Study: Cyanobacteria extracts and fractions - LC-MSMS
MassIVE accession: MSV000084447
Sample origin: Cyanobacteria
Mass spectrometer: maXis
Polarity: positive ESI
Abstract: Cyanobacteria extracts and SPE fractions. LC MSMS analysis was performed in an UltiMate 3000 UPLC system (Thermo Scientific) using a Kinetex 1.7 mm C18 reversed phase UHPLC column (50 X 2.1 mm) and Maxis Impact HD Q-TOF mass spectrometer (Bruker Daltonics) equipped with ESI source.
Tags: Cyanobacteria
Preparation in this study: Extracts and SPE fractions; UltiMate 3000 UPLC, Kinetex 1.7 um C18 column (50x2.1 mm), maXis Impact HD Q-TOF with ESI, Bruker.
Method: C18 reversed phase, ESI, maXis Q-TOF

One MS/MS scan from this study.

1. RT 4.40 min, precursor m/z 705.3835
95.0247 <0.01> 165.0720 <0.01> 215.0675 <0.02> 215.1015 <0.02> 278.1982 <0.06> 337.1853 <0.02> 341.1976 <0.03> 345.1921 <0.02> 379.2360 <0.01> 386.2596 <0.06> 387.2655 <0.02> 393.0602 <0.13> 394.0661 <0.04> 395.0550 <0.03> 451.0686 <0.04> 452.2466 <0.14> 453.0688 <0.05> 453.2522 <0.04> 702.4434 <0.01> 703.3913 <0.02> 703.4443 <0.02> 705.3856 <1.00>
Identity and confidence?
Ion C43H50FN4O4+; neutral C43H49FN4O4, RDBE 21; structure open.
Fragment ions: m/z 165.0720 C10H10FO+ | m/z 215.1015 C9H15N2O4+ | m/z 705.3856 C43H50FN4O4+ precursor
